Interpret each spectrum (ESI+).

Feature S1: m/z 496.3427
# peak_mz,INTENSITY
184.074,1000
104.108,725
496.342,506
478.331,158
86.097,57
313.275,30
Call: [M+H]+ of LPC 16:0, C24H50NO7P (rule-based lipid annotation). Branching and the place of the chain on the backbone are not determined. Observed at 2.6 min. Energy setting: 25.
Assigned peaks: 86.097: C5H12N+ | 104.108: C5H14NO+ | 184.074: C5H15NO4P+ | 496.342: precursor

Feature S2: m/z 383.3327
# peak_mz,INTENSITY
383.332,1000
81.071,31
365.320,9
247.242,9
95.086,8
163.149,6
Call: Ion formula C27H43O+; adduct and structure open. Observed at 2.6 min. Energy setting: 25.
Candidates, with the chance of each: 30% 3,5-cholestadien-7-one, CC(C)CCCC(C)C1CCC2C3C(=O)C=C4C=CCCC4(C)C3CCC12C as [M+H]+ | 12% 7-Oxocholesterol, CC(C)CCCC(C)C1CCC2C3C(=O)C=C4CC(O)CCC4(C)C3CCC12C as [M+H-H2O]+ | 10% CC(C)CCCC(C)C1CCC2C3C(C=O)=C4C=CCCC4(C)C3CCC12C as [M+H]+ | 3% CC(C)CCCC(C)C1CCC2C3=CC=C4CC(=O)CCC4(C)C3CCC21C as [M+H]+ | 45% not listed
Assigned peaks: 81.071: C6H9+ | 95.086: C7H11+ | 163.149: C12H19+ | 383.332: precursor

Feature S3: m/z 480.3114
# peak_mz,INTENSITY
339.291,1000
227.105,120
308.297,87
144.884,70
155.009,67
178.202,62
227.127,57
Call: [M+H]+ of LPE 18:1, C23H46NO7P (rule-based lipid annotation). Observed at 2.6 min. Energy setting: 25.
Assigned peaks: 227.105: C8H20O5P+ | 308.297: C20H38NO+ (C3H9O6P lost)

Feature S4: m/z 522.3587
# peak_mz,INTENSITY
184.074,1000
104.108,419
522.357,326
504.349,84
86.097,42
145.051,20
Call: lysophosphatidylcholine; LPC 18:1; C26H52NO7P; [M+H]+. Observed at 2.6 min. Energy setting: 25.
Assigned peaks: 86.097: C5H12N+ | 104.108: C5H14NO+ | 184.074: C5H15NO4P+ | 504.349: C26H51NO6P+ (H2O lost) | 522.357: precursor

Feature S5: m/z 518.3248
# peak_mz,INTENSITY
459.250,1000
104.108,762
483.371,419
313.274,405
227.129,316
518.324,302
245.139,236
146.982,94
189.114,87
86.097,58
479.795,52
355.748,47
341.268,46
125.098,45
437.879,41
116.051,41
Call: Lipid LPC 16:0 (C24H50NO7P, [M+Na]+); chains and positions are not fixed. Observed at 2.7 min. Energy setting: 25.
Assigned peaks: 86.097: C5H12N+ | 104.108: C5H14NO+ | 116.051: C8H6N+ | 125.098: C8H13O+ | 146.982: C2H5NaO4P+ | 189.114: C9H17O4+ | 227.129: C12H19O4+ | 341.268: C18H38NaO4+ (C6H12NO3P lost) | 459.250: C21H41NaO7P+ (C3H9N lost) | 518.324: precursor

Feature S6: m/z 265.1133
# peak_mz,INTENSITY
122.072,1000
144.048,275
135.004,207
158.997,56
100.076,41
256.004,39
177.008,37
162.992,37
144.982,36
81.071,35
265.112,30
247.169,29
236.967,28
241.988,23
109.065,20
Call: Ion formula C12H17N4OS+; adduct and structure open. Class: Diazines. Observed at 2.7 min. Energy setting: 25.
Assigned peaks: 100.076: C5H10NO+ (C7H7N3S lost) | 122.072: C6H8N3+ (C6H9NOS lost) | 144.048: C6H10NOS+ (C6H7N3 lost) | 265.112: precursor

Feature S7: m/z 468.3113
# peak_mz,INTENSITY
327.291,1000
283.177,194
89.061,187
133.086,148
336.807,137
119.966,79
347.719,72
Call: Fragments are those of a lysophosphatidylethanolamine. Mass fits LPE 17:0, C22H46NO7P, as [M+H]+. Observed at 2.7 min. Energy setting: 25.
Assigned peaks: 89.061: C4H9O2+ | 133.086: C6H13O3+

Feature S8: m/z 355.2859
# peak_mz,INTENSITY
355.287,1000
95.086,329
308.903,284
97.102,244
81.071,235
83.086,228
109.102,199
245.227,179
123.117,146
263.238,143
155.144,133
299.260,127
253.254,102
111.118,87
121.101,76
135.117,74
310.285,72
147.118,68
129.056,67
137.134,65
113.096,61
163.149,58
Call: Ion formula C21H39O4+; adduct and structure open. May be an in-source fragment. Observed at 2.7 min. Energy setting: 25.
Assigned peaks: 81.071: C6H9+ | 83.086: C6H11+ | 95.086: C7H11+ | 97.102: C7H13+ | 109.102: C8H13+ | 111.118: C8H15+ | 121.101: C9H13+ | 123.117: C9H15+ | 129.056: C6H9O3+ | 135.117: C10H15+ | 137.134: C10H17+ | 147.118: C11H15+ | 155.144: C10H19O+ | 163.149: C12H19+ (C9H20O4 lost) | 253.254: C17H33O+ (C4H6O3 lost) | 299.260: C18H35O3+ (C3H4O lost) | 355.287: precursor

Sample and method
Species: Mus musculus
MS platform: Thermo Q Exactive Plus Orbitrap
Material: liver
Genotype: wild type
Method: positive mode, reversed phase C18
Treatment: normal diet
Time: 16 weeks
Sample: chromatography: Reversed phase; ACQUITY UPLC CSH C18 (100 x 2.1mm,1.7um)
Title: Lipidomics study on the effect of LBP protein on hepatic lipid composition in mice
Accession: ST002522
